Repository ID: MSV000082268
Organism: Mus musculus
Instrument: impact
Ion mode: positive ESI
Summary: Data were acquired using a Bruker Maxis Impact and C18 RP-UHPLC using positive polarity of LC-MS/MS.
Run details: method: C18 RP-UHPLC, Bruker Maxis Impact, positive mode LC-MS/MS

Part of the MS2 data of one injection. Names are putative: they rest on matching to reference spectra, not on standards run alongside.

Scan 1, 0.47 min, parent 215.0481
95.0602	4	C5H7N2+
96.0660	2
97.0763	10	C5H9N2+
123.0559	3
125.0704	100	C6H9N2O+ loss of C2H2O2S
126.0740	6
141.0656	19	C6H9N2O2+ loss of C2H2OS
151.0488	13
169.0603	42	C7H9N2O3+ loss of CH2S
170.0643	3
ID: Best ion formula, uncertain: C8H11N2O3S+.

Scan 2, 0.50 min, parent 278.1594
84.0453	5	C4H6NO+
86.0965	8	C5H12N+
87.0320	10
88.0408	6
104.0553	6
120.0812	7	C8H10N+
128.1075	7	C7H14NO+
133.0312	11
140.0713	5	C7H10NO2+
140.1069	19	C8H14NO+
145.0736	46
146.0781	5
150.0605	7
150.0757	7	C5H12NO4+
156.1020	15	C8H14NO2+
158.1170	5	C8H16NO2+
196.1351	12
214.1431	100	C11H20NO3+ loss of CH2O2 + H2O
215.1465	8
232.1514	5
242.1378	51	C12H20NO4+ loss of 2 H2O
260.1489	15	C12H22NO5+ loss of H2O
ID: Ion C12H24NO6+, likely [M+H]+ of C12H23NO6; structure open.

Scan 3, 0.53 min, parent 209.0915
91.0539	10	C7H7+
94.0663	11
99.0063	5
117.0566	4
118.0644	44	C8H8N+ loss of C2H5NO3
119.0680	4
120.0445	40	C7H6NO+ from *C(=O)c1ccccc1N
121.0468	4
128.0494	4	C9H6N+ loss of CH7NO3
132.0442	18	C8H6NO+ loss of C2H7NO2
136.0754	16	C8H10NO+ from *CC(=O)c1ccccc1N
137.0443	6
138.0517	3
146.0599	100	C9H8NO+ loss of CH5NO2
147.0628	5
174.0547	23	C10H8NO2+ loss of H2O + NH3
ID: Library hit: Kynurenine; C10H12N2O3; [M+H]+; Nc1ccccc1C(=O)CC(N)C(=O)O. Belongs to Organic oxygen compounds / Organooxygen compounds.

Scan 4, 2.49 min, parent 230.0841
91.0542	6	C7H7+
105.0717	5
106.0651	25	C7H8N+
120.0797	21	C8H10N+
121.0884	100	C8H11N+•
122.0934	9
132.0767	10
133.0886	26	C9H11N+•
134.0937	23
148.1118	20	C10H14N+ loss of H2O3S
160.0745	6
230.0846	16	C10H16NO3S+ precursor
ID: Ion C10H16NO3S+, likely [M+H]+ of C10H15NO3S; structure open.
Ranked candidates for C10H15NO3S [M+H]+: Cc1cccc(C)c1NCCS(=O)(=O)O (in silico) (10%) | Cc1ccc(N(C)CCS(=O)(=O)O)cc1 (in silico) (6%) | Cc1cccc(NCCS(=O)(=O)O)c1C (in silico) (3%) | not listed (81%)

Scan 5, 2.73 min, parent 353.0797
144.0804	11	C10H10N+
145.0666	6
172.0752	100	C11H10NO+
173.0799	12
184.0754	7	C12H10NO+
198.0777	11	C12H10N2O+•
200.0697	34	C12H10NO2+
201.0718	5
211.0842	5
212.0925	4
225.0647	10	C13H9N2O2+
225.0990	5
226.0764	10
226.1065	4
227.0813	4
228.0644	29	C13H10NO3+
229.0678	6
239.0831	5
254.1064	10
307.0740	13	C14H15N2O4S+ loss of CH2O2
335.0709	20	C15H15N2O5S+ loss of H2O
336.0727	6
ID: Best ion formula, uncertain: C15H17N2O6S+.

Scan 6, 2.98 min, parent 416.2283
81.0687	4
86.0986	3
101.0242	4
102.0919	11	C5H12NO+
115.0383	12	C5H7O3+
120.0807	2
123.1173	25	C9H15+
124.1222	3
129.1002	3
145.0496	14	C6H9O4+
149.0148	2
159.0646	30	C7H11O4+
162.0776	3
176.0909	8	C7H14NO4+
199.1123	2
202.1076	65	C9H16NO4+
203.1089	8
216.1227	100	C10H18NO4+
217.1258	11
228.1266	3
242.1387	10	C12H20NO4+
416.2274	19	C20H34NO8+ precursor
ID: Ion C20H34NO8+, likely [M+H]+ of C20H33NO8; structure open.
Ranked candidates for C20H33NO8 [M+H]+: COC(=O)CCC(=O)OCCN1C(C)(C)CC(OC(=O)CCC(=O)O)CC1(C)C (in silico) (17%) | not listed (83%)

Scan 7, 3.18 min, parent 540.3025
70.0661	3
72.0818	5
120.0833	3
136.0782	3
141.1027	3
169.1325	4	C9H17N2O+
171.0765	4
185.0918	31	C8H13N2O3+
186.0971	3
196.0605	9	C9H10NO4+
197.1264	3
213.0864	35	C9H13N2O4+
214.0939	5	C7H12N5O3+
229.1544	100	C11H21N2O3+
230.1597	10
231.1596	4
234.1462	3
266.1501	4
284.1664	3
294.1463	7
312.1555	12	C14H22N3O5+
328.2245	3
ID: Ion C25H42N5O8+, likely [M+H]+ of C25H41N5O8; structure open. Class: Carboxylic acids and derivatives.

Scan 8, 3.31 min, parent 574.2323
86.0957	11
120.0804	93	C8H10N+
129.1020	10
136.0750	100	C8H10NO+
137.0789	10
150.0595	20
177.1013	65	C10H13N2O+
193.0968	17	C10H13N2O2+
205.0964	17	C11H13N2O2+
213.0831	11
221.0919	82	C11H13N2O3+
222.0946	11
227.1026	13
234.1222	20
262.1181	14	C13H16N3O3+
266.0811	11
278.1127	76	C13H16N3O4+
279.1163	18
297.1242	35	C17H17N2O3+
397.1852	43	C21H25N4O4+
571.3211	44
572.3266	16
ID: Formula C27H35N5O7S, ion [M+H]+. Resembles MET-enkephalin (CSCCC(NC(=O)C(Cc1ccccc1)NC(=O)CNC(=O)CNC(=O)C(N)Cc1ccc(O)cc1)C(=O)O) but not peak for peak; possibly an isomer. (Organic acids and derivatives / Carboxylic acids and derivatives)

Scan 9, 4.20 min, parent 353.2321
83.0494	30	C5H7O+
91.0542	20	C7H7+
93.0700	13	C7H9+
101.0602	100	C5H9O2+
105.0696	14	C8H9+
111.0439	95	C6H7O2+
117.0692	16	C9H9+
119.0858	36	C9H11+
121.0656	15	C8H9O+
129.0550	23	C6H9O3+
131.0847	16	C10H11+
133.0999	19
141.0688	11	C11H9+
143.0856	28	C11H11+
145.1005	12	C11H13+
157.1004	39	C12H13+
173.1322	21	C13H17+
181.0844	19
185.0950	27	C13H13O+
189.1636	21	C14H21+
191.1417	16
203.1050	19
ID: Ion formula C20H33O5+; adduct and structure open.

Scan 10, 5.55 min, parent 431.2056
105.0707	7	C8H9+
107.0862	3
133.0649	100	C9H9O+
134.0675	11
137.0443	11	C4H9O5+
151.0737	5
279.1255	3
297.1286	3
ID: Ion C24H31O7+, likely [M+H]+ of C24H30O7; structure open. Class: Benzene and substituted derivatives.

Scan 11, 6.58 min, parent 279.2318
67.0549	14	C5H7+
69.0711	5
79.0549	14	C6H7+
81.0706	87	C6H9+
93.0704	17	C7H9+
95.0858	100	C7H11+
105.0724	5
107.0856	13	C8H11+
109.1014	29	C8H13+
119.0861	7	C9H11+
121.1005	11	C9H13+
123.1175	11	C9H15+
131.0838	7
133.1002	5	C10H13+
135.1173	11	C10H15+
136.9312	8
145.0995	10
147.1174	5	C11H15+
149.1313	8
159.1169	9
163.1431	5
173.1316	11
ID: Ion formula C18H31O2+; adduct and structure open. Class: Fatty Acyls.
